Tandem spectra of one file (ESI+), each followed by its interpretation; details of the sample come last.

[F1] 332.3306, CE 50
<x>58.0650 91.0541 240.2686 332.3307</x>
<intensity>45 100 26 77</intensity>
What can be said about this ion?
[M]+ of C23H42N: Benzyl-dimethyl-tetradecylammonium, CCCCCCCCCCCCCC[N+](C)(C)Cc1ccccc1, or an isomer much like it. Class: Benzene and substituted derivatives. Confidence 0.97. Retention time: 17.2 min.
Candidates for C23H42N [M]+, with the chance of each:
- Benzyl-dimethyl-tetradecylammonium, CCCCCCCCCCCCCC[N+](C)(C)Cc1ccccc1 (0.97)
- something else (0.03)

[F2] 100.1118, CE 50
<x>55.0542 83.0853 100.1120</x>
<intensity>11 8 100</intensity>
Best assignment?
Ion formula C6H14N+; adduct and structure open. Confidence 1.00. Retention time: 17.2 min.

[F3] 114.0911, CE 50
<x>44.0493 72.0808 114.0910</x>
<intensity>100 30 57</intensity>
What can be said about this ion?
Ion formula C6H12NO+; adduct and structure open. Confidence 0.96. Retention time: 17.2 min.

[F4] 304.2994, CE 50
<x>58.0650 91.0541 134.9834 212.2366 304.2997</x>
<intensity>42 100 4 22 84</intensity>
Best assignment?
[M]+ of C21H38N: Benzododecinium, CCCCCCCCCCCC[N+](C)(C)Cc1ccccc1, or an isomer much like it. Class: Benzene and substituted derivatives. Confidence 0.97. Retention time: 17.2 min.
Candidates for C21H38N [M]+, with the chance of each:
- Benzododecinium, CCCCCCCCCCCC[N+](C)(C)Cc1ccccc1 (0.97)
- something else (0.03)

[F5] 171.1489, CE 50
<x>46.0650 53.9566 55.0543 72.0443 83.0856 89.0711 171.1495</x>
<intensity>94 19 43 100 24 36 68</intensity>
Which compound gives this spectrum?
C9H18N2O, seen as [M+H]+; assigned to 3-Cyclohexyl-1,1-dimethylurea, CN(C)C(=O)NC1CCCCC1. Class: Organic carbonic acids and derivatives. Confidence 0.92. Retention time: 17.2 min.
Candidates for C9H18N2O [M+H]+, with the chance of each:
- 3-Cyclohexyl-1,1-dimethylurea, CN(C)C(=O)NC1CCCCC1 (0.92)
- something else (0.08)

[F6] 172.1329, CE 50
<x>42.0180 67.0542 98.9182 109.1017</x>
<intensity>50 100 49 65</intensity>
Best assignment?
Ion formula C9H18NO2+; adduct and structure open. Confidence 0.98. Retention time: 17.3 min.

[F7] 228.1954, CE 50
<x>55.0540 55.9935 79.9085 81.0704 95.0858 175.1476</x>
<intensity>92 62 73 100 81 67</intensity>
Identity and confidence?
Ion formula C13H26NO2+; adduct and structure open. Confidence 1.00. Retention time: 17.3 min.

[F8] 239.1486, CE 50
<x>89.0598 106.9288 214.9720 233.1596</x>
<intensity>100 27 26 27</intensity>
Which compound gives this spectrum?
Ion formula C10H23O6+; adduct and structure open. Confidence 0.94. Retention time: 17.3 min.
Candidates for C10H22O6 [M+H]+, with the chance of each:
- pentaethylene glycol, OCCOCCOCCOCCOCCO (0.30)
- something else (0.70)

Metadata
Instrument: Thermo Orbitrap Exploris 240
Sample metadata: run type: blank
Project: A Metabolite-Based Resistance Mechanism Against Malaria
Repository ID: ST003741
